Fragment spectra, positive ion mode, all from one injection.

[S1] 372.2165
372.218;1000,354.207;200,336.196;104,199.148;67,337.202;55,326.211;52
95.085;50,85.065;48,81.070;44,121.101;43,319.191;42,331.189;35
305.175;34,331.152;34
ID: The ion is C22H30NO4+. (p = 1.00). It comes off at 8.2 min.
Annotated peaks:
- 372.218 = C22H30NO4+ (precursor)
- 354.207 = C22H28NO3+
- 337.202 = C22H27NO2+•
- 336.196 = C22H26NO2+
- 331.189 = C20H27O4+
- 326.211 = C21H28NO2+
- 319.191 = C22H25NO+•
- 199.148 = C15H19+
- 121.101 = C9H13+
- 95.085 = C7H11+
- 85.065 = C5H9O+
- 81.070 = C6H9+

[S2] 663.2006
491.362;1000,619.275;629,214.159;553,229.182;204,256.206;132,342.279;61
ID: No confident match or formula. It comes off at 8.2 min.

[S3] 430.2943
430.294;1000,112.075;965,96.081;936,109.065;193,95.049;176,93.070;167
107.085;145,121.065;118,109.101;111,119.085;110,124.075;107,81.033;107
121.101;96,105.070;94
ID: The ion is C26H40NO4+. (p = 1.00). It comes off at 8.2 min.
Annotated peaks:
- 430.294 = C26H40NO4+ (precursor)
- 124.075 = C7H10NO+
- 121.101 = C9H13+
- 121.065 = C8H9O+
- 119.085 = C9H11+
- 112.075 = C6H10NO+
- 109.101 = C8H13+
- 109.065 = C7H9O+
- 107.085 = C8H11+
- 105.070 = C8H9+
- 96.081 = C6H10N+
- 95.049 = C6H7O+
- 93.070 = C7H9+
- 81.033 = C5H5O+

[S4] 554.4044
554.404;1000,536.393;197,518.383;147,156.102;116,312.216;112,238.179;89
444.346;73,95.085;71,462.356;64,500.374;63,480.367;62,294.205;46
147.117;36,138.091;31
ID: The ion is C31H56NO7+. (p = 0.91). It comes off at 8.4 min.
Annotated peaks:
- 554.404 = C31H56NO7+ (precursor)
- 536.393 = C31H54NO6+
- 518.383 = C31H52NO5+
- 500.374 = C31H50NO4+
- 480.367 = C28H50NO5+
- 462.356 = C28H48NO4+
- 444.346 = C28H46NO3+
- 312.216 = C17H30NO4+
- 294.205 = C17H28NO3+
- 238.179 = C14H24NO2+
- 156.102 = C8H14NO2+
- 147.117 = C11H15+
- 138.091 = C8H12NO+
- 95.085 = C7H11+

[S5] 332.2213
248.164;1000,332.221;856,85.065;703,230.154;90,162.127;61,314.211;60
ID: The ion is C20H30NO3+. (p = 1.00). It comes off at 8.4 min.
Annotated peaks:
- 332.221 = C20H30NO3+ (precursor)
- 314.211 = C20H28NO2+
- 248.164 = C15H22NO2+
- 230.154 = C15H20NO+
- 162.127 = C11H16N+
- 85.065 = C5H9O+

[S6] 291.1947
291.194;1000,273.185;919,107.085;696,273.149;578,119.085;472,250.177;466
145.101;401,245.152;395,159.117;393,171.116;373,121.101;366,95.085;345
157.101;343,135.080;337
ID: The ion is C18H27O3+. (p = 1.00). It comes off at 8.2 min.
Annotated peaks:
- 291.194 = C18H27O3+ (precursor)
- 273.185 = C18H25O2+
- 245.152 = C16H21O2+
- 171.116 = C13H15+
- 159.117 = C12H15+
- 157.101 = C12H13+
- 145.101 = C11H13+
- 135.080 = C9H11O+
- 121.101 = C9H13+
- 119.085 = C9H11+
- 107.085 = C8H11+
- 95.085 = C7H11+

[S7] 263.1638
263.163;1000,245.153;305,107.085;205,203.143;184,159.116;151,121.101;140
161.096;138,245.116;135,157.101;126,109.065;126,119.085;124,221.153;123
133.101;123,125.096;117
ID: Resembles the [M+H]+ spectrum of parthenolide (C=C1C(=O)OC2C1CCC(C)=CCCC1(C)OC21, m/z 249.1485); the precursor differs by +CH2. Likely C16H22O3, observed as [M+H]+. The scaffold is a hypothesis. It comes off at 8.2 min.
Annotated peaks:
- 263.163 = C16H23O3+ (precursor)
- 245.153 = C16H21O2+
- 203.143 = C14H19O+
- 161.096 = C11H13O+
- 159.116 = C12H15+
- 157.101 = C12H13+
- 133.101 = C10H13+
- 121.101 = C9H13+
- 119.085 = C9H11+
- 109.065 = C7H9O+
- 107.085 = C8H11+

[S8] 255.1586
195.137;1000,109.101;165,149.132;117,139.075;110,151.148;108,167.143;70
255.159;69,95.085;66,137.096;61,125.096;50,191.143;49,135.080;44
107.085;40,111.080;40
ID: The ion is C14H23O4+. (p = 0.99). It comes off at 8.4 min.
Annotated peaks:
- 255.159 = C14H23O4+ (precursor)
- 195.137 = C12H19O2+
- 191.143 = C13H19O+
- 167.143 = C11H19O+
- 151.148 = C11H19+
- 149.132 = C11H17+
- 139.075 = C8H11O2+
- 137.096 = C9H13O+
- 135.080 = C9H11O+
- 125.096 = C8H13O+
- 111.080 = C7H11O+
- 109.101 = C8H13+
- 107.085 = C8H11+
- 95.085 = C7H11+

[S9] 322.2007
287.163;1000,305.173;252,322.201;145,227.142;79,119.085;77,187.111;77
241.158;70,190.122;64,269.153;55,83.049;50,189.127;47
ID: Ion C18H28NO4+, likely [M+NH4]+ of C18H24O4; structure open. (p = 0.99). It comes off at 8.4 min.
Possible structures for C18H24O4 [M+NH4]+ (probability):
- CC1=CC(=O)C(C)(CCC(=O)O)C2C3CC4CC12CC4(C)O3 (14%)
- CC(C=CC1(O)C(C)=C(C2CC2)C(=O)CC1(C)C)=CC(=O)O (13%)
- C=CCC1=C(C)C(O)(C=CC(C)=CC(=O)O)C(C)(C)CC1=O (6%)
- CC12CCC34CC3(CC(=O)O)C(=O)CCC4C1(C)CCC2=O (6%)
- none of these (61%)
Annotated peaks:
- 322.201 = C18H28NO4+ (precursor)
- 305.173 = C18H25O4+
- 287.163 = C18H23O3+
- 269.153 = C18H21O2+
- 241.158 = C17H21O+
- 227.142 = C16H19O+
- 190.122 = C12H16NO+
- 189.127 = C13H17O+
- 187.111 = C13H15O+
- 119.085 = C9H11+
- 83.049 = C5H7O+

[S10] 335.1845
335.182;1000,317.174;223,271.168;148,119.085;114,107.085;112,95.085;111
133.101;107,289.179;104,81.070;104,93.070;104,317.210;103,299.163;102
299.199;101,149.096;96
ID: Unknown. It comes off at 8.2 min.

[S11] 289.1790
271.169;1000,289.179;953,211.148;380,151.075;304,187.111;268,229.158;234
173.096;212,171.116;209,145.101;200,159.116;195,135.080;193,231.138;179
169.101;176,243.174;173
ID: The ion is C18H25O3+. (p = 1.00). It comes off at 8.3 min.
Annotated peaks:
- 289.179 = C18H25O3+ (precursor)
- 271.169 = C18H23O2+
- 243.174 = C17H23O+
- 231.138 = C15H19O2+
- 229.158 = C16H21O+
- 211.148 = C16H19+
- 187.111 = C13H15O+
- 173.096 = C12H13O+
- 171.116 = C13H15+
- 169.101 = C13H13+
- 159.116 = C12H15+
- 151.075 = C9H11O2+
- 145.101 = C11H13+
- 135.080 = C9H11O+

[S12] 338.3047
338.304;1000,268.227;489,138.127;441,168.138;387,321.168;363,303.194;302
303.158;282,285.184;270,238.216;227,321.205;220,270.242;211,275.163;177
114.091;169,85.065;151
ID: The ion is C21H40NO2+. (p = 0.98). It comes off at 8.3 min.
Annotated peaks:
- 338.304 = C21H40NO2+ (precursor)
- 270.242 = C16H32NO2+
- 268.227 = C16H30NO2+
- 238.216 = C15H28NO+
- 168.138 = C10H18NO+
- 138.127 = C9H16N+
- 114.091 = C6H12NO+
- 85.065 = C5H9O+
